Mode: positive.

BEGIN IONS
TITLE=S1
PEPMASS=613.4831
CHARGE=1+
95.086 15 C7H11+
109.101 12 C8H13+
119.085 12 C9H11+
121.101 15 C9H13+
133.101 13 C10H13+
135.117 16 C10H15+
145.101 11 C11H13+
147.117 15 C11H15+
149.133 11 C11H17+
159.117 12 C12H15+
161.132 11 C12H17+
173.133 14 C13H17+
259.205 18 C18H27O+
261.221 23 C18H29O+
335.258 43 C21H35O3+
337.274 15 C21H37O3+
595.473 19 C39H63O4+ (H2O lost)
613.482 100 C39H65O5+ (precursor)
END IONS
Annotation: Likely formula C39H64O5 ([M+H]+, ion C39H65O5+). Class: Glycerolipids. Confidence 0.95. Eluted at 611 s.

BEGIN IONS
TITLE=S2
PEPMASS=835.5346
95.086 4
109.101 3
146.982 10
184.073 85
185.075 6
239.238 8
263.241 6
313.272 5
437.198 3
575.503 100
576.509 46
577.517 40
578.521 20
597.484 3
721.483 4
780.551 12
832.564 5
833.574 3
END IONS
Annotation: Unassigned. Eluted at 553 s.

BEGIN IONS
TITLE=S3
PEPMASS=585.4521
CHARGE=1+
95.086 17 C7H11+
109.102 16 C8H13+
121.101 19 C9H13+
133.101 18 C10H13+
135.117 18 C10H15+
145.101 14 C11H13+
147.117 20 C11H15+
149.133 11 C11H17+
159.117 16 C12H15+
161.132 12 C12H17+
173.133 16 C13H17+
215.180 15 C16H23+
261.222 12 C18H29O+
307.227 22 C19H31O3+
335.259 25 C21H35O3+
493.403 11 C34H53O2+ (C3H8O3 lost)
567.442 20 C37H59O4+ (H2O lost)
585.451 100 C37H61O5+ (precursor)
END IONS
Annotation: The ion is C37H61O5+. Class: Glycerolipids. Confidence 1.00. Eluted at 588 s.

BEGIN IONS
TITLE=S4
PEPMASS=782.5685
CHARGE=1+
125.001 3
146.981 17 C2H5NaO4P+
184.073 100
185.077 4
577.518 6
599.503 9
600.503 5
723.491 10
724.500 4
782.568 15 C42H82NNaO8P+ (precursor)
END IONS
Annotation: The ion is C42H82NNaO8P+. Class: Glycerophospholipids. Confidence 0.97. Eluted at 649 s.

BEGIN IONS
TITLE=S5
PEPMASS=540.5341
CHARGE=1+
88.076 5 C4H10NO+
184.074 11
195.098 4
256.263 63 C16H34NO+
257.266 13
264.269 22 C18H34N+
274.271 6
282.279 23 C18H36NO+
283.266 36
284.296 31 C18H38NO+
299.305 8
311.295 55 C20H39O2+
312.302 8
537.341 4
538.600 4
540.536 100 C34H70NO3+ (precursor)
END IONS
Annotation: The ion is C34H70NO3+. Confidence 0.99. Eluted at 625 s.

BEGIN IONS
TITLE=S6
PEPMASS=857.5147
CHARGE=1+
184.073 16 C9H12O4+•
234.057 5
283.019 100 C6H13NaO9P+
284.023 12
575.506 8
576.509 4
577.523 5
601.522 20
602.524 7
603.536 13 C39H71O4+
857.516 17 C43H79NaO13P+ (precursor)
END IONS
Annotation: Likely formula C43H79O13P ([M+Na]+, ion C43H79NaO13P+). Class: Glycerophospholipids. Confidence 0.97. Eluted at 530 s.

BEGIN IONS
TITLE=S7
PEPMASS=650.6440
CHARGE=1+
252.267 13
253.270 5
264.269 100 C18H34N+
265.272 18
282.279 18 C18H36NO+
283.282 5
632.629 9
633.640 4
648.451 3
END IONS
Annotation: [M+H]+ of Cer 18:1;O2/24:0, C42H83NO3 (rule-based lipid annotation). Eluted at 679 s.

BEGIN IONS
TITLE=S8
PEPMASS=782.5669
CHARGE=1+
86.097 3
125.000 3
146.982 12 C2H5NaO4P+
184.074 100
185.077 5
577.522 6
599.502 9 C37H68NaO4+
600.506 4
723.492 7
724.497 4
782.564 12 C42H82NNaO8P+ (precursor)
END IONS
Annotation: The ion is C42H82NNaO8P+. Class: Glycerophospholipids. Confidence 0.97. Eluted at 650 s.

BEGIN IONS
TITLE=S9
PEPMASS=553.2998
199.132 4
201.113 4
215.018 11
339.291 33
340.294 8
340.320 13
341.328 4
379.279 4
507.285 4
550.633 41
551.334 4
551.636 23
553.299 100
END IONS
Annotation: Not annotated. Eluted at 510 s.

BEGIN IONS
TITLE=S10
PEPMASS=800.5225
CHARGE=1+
86.097 3
146.982 30 C2H5NaO4P+
184.073 100
185.077 6
196.072 5
595.476 9
596.474 5
617.454 34
618.457 16
619.455 3
741.448 20 C41H67NaO8P+ (C3H9N lost)
742.452 9
798.566 3
800.521 33 C44H76NNaO8P+ (precursor)
END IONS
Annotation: The ion is C44H76NNaO8P+. Class: Glycerophospholipids. Confidence 0.98. Eluted at 594 s.

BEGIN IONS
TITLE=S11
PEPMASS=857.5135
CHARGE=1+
135.117 3
184.073 27 C9H12O4+•
283.019 100 C6H13NaO9P+
284.023 5
301.030 3
575.503 16
576.513 4
577.520 6 C37H69O4+
578.527 5
597.491 4
601.520 41 C39H69O4+
602.525 15
603.535 17 C39H71O4+
855.733 5
857.519 21 C43H79NaO13P+ (precursor)
END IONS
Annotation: Likely formula C43H79O13P ([M+Na]+, ion C43H79NaO13P+). Class: Glycerophospholipids. Confidence 0.95. Eluted at 561 s.

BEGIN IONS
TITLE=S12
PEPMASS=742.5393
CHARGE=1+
95.087 5
184.074 25 C5H15NO4P+
263.234 5
306.279 100 C20H36NO+
307.283 20
308.295 91 C20H38NO+
309.298 17
313.274 19 C19H37O3+
337.273 28
338.280 4
339.289 8 C21H39O3+
433.234 19
434.238 21
435.236 5
603.535 63 C39H71O4+
604.538 27
605.549 8
739.505 5
END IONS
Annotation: The ion is C41H77NO8P+. Confidence 0.98. Eluted at 544 s.

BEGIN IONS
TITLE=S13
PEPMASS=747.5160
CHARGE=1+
95.086 6 C7H11+
184.074 19 C9H12O4+•
263.238 8 C18H31O+
306.280 10
308.291 5
313.274 100 C19H37O3+
314.276 18
337.274 76 C21H37O3+
338.277 21
575.501 13
576.507 6
603.464 5 C37H63O6+
603.534 81 C39H71O4+
604.536 36
605.546 25
606.554 10
711.493 9
712.498 6
END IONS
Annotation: Likely formula C40H75O10P ([M+H]+, ion C40H76O10P+). Class: Glycerophospholipids. Confidence 0.96. Eluted at 535 s.

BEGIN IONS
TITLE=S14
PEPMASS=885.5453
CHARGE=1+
184.073 12 C9H12O4+•
283.020 100 C6H13NaO9P+
284.023 6
286.989 3
601.517 5 C37H70NaO4+
603.539 9
625.513 6
882.509 3
883.532 10
885.546 15 C45H83NaO13P+ (precursor)
END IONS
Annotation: Likely formula C45H83O13P ([M+Na]+, ion C45H83NaO13P+). Confidence 0.90. Eluted at 528 s.

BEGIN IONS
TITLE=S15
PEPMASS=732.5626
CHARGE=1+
184.074 23 C9H12O4+•
245.227 7 C18H29+
262.253 31 C18H32N+
263.242 8
272.259 12 C16H34NO2+
280.264 45 C18H34NO+
281.267 7
298.274 27 C18H36NO2+
314.270 6 C18H36NO3+
534.488 18 C34H64NO3+
535.490 8
552.499 100 C34H66NO4+
553.502 38
554.505 8
570.509 42 C34H68NO5+
571.513 18
595.472 65
596.473 19
END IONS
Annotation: Likely formula C40H77NO10 ([M+H]+, ion C40H78NO10+). Class: Sphingolipids. Confidence 0.96. Eluted at 580 s.

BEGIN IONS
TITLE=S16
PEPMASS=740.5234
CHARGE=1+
109.100 8
121.101 7 C9H13+
133.101 4 C10H13+
184.075 8 C5H15NO4P+
263.242 6
281.052 7
299.063 12
306.279 23 C20H36NO+
307.286 7
308.296 12
311.258 7 C19H35O3+
339.293 5
597.486 27 C32H70O7P+
598.495 12 C35H69NO4P+
599.503 100 C39H67O4+
600.507 69
601.510 11
737.467 4
END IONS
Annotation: The ion is C41H75NO8P+. Class: Glycerophospholipids. Confidence 1.00. Eluted at 670 s.

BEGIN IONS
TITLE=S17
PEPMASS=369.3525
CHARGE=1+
81.070 19 C6H9+
95.086 39 C7H11+
105.070 24 C8H9+
107.085 24 C8H11+
109.101 51 C8H13+
119.085 29 C9H11+
123.118 26 C9H15+
133.101 41 C10H13+
135.117 55 C10H15+
145.101 14 C11H13+
147.117 100 C11H15+
149.133 30 C11H17+
159.117 14 C12H15+
161.132 70 C12H17+
175.148 30 C13H19+
201.164 16 C15H21+
215.179 30
369.352 42 C27H45+ (precursor)
END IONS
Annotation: The ion is C27H45+. Confidence 1.00. Eluted at 665 s.

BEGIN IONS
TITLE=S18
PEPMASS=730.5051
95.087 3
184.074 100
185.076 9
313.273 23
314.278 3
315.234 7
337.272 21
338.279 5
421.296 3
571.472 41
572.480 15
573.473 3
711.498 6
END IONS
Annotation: Unknown. Eluted at 553 s.

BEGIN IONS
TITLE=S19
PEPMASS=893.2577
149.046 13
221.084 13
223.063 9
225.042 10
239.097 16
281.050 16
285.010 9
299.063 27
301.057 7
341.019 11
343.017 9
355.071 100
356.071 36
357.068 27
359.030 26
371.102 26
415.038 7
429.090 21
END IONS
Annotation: Unassigned. Eluted at 662 s.

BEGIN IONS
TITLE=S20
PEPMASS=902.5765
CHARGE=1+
188.092 8 C8H14NO4+
203.179 4
220.037 7 C7H11NO5P+
268.058 3
286.069 3
304.078 5
313.274 23 C19H37O3+
314.277 5
599.505 100 C39H67O4+
600.506 52
601.514 10
818.532 7
819.538 4
866.557 3
902.577 3 C47H85NO13P+ (precursor)
END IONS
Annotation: The ion is C47H85NO13P+. Class: Glycerophospholipids. Confidence 0.98. Eluted at 628 s.

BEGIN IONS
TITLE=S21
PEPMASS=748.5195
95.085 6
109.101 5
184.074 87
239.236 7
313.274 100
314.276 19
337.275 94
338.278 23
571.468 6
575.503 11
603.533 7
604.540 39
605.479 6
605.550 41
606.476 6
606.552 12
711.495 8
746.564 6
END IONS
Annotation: Unknown. Eluted at 555 s.

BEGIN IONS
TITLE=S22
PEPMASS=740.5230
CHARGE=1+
95.086 3
109.101 3
123.117 3
263.237 10 C18H31O+
306.280 11 C20H36NO+
337.275 6 C21H37O3+
599.503 100 C39H67O4+
600.508 44
601.511 10
END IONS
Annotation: [M+H]+ of PE 36:4, C41H74NO8P (rule-based lipid annotation). Sum composition; the individual chains are not resolved. Eluted at 641 s.

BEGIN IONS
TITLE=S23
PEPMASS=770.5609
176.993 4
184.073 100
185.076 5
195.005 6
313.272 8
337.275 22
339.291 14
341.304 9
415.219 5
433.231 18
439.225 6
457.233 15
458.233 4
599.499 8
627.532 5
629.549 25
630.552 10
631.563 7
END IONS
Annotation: Unassigned. Eluted at 569 s.

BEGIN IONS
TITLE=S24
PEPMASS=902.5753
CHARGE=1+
184.072 6
188.092 10 C8H14NO4+
203.182 3
206.101 3
220.037 9 C7H11NO5P+
239.236 4
304.080 3
313.274 23 C19H37O3+
314.279 4
599.503 100 C39H67O4+
600.507 47
601.513 10
818.536 11 C46H77NO9P+ (CH8O4 lost)
819.536 5
END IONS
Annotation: Likely formula C47H84NO13P ([M+H]+, ion C47H85NO13P+). Class: Glycerophospholipids. Confidence 0.95. Eluted at 626 s.
Ranked candidates for C47H84NO13P [M+H]+: CCCCCC=CCC=CCCCCCCCC(=O)OCC(COP(=O)(O)OCCNCC1(O)OCC(O)C(O)C1O)OC(=O)CCCCCCCC=CCC=CCCCCC (in silico), p=22%; other, p=78%

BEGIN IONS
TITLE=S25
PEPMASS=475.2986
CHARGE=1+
91.056 3
147.118 4 C11H15+
251.048 100 C12H12O4P+
252.048 12
307.110 92 C16H20O4P+
308.110 20
309.114 4
363.174 77
364.176 16
419.232 7
473.352 3
END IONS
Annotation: Likely formula C28H43O4P ([M+H]+, ion C28H44O4P+). Class: Organic phosphoric acids and derivatives. Confidence 0.90. Eluted at 508 s.
Ranked candidates for C28H43O4P [M+H]+: bis(2,4-ditert-butylphenyl) hydrogen phosphate, CC(C)(C)c1ccc(OP(=O)(O)Oc2ccc(C(C)(C)C)cc2C(C)(C)C)c(C(C)(C)C)c1, p=30%; bis(2,6-ditert-butylphenyl) hydrogen phosphate, CC(C)(C)c1cccc(C(C)(C)C)c1OP(=O)(O)Oc1c(C(C)(C)C)cccc1C(C)(C)C, p=7%; CC(C)(C)CC(C)(C)c1ccc(OP(=O)(O)Oc2ccc(C(C)(C)CC(C)(C)C)cc2)cc1, p=4%; bis(3,5-ditert-butylphenyl) hydrogen phosphate, CC(C)(C)c1cc(OP(=O)(O)Oc2cc(C(C)(C)C)cc(C(C)(C)C)c2)cc(C(C)(C)C)c1, p=3%; other, p=56%

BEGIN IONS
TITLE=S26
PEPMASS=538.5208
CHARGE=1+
252.268 10
256.265 3
264.269 100 C18H34N+
265.272 21
282.280 20 C18H36NO+
283.281 4
END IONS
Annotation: [M+H]+ of Cer 18:1;O2/16:0, C34H67NO3 (rule-based lipid annotation). Double-bond positions are not determined. Eluted at 681 s.

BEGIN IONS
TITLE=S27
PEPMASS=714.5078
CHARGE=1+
109.102 3
123.117 5 C9H15+
135.117 3
237.221 6 C16H29O+
263.236 6
282.278 5
306.280 50 C20H36NO+
307.283 12
313.271 4
538.522 4
573.489 100 C37H65O4+
574.489 42
575.495 10
577.517 5
711.409 3
END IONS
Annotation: Lipid: PE 34:3 (C39H72NO8P, [M+H]+). Eluted at 630 s.

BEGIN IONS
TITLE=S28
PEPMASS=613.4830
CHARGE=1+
95.086 17 C7H11+
109.101 14 C8H13+
121.102 13 C9H13+
123.117 11 C9H15+
133.102 13 C10H13+
135.117 15 C10H15+
145.101 11 C11H13+
147.117 14 C11H15+
159.117 13 C12H15+
161.133 14 C12H17+
173.133 17 C13H17+
259.205 15 C18H27O+
261.221 23 C18H29O+
335.258 40 C21H35O3+
337.272 17
355.071 16
595.472 16 C39H63O4+ (H2O lost)
613.482 100 C39H65O5+ (precursor)
END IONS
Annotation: Likely formula C39H64O5 ([M+H]+, ion C39H65O5+). Class: Glycerolipids. Confidence 0.95. Eluted at 577 s.

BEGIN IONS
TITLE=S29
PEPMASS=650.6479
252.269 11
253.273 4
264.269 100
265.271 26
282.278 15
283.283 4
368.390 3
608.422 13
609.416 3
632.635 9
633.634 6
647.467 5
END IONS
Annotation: No annotation. Eluted at 677 s.

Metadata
Source given for the study: food metagenome
Acquired on: maXis
Preparation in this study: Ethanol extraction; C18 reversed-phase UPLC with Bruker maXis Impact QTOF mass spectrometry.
Material: food
Method: C18 RP-UPLC, Bruker maXis Impact QTOF
Extract: ethanol
Title: ONR - Human Diet - QTOF
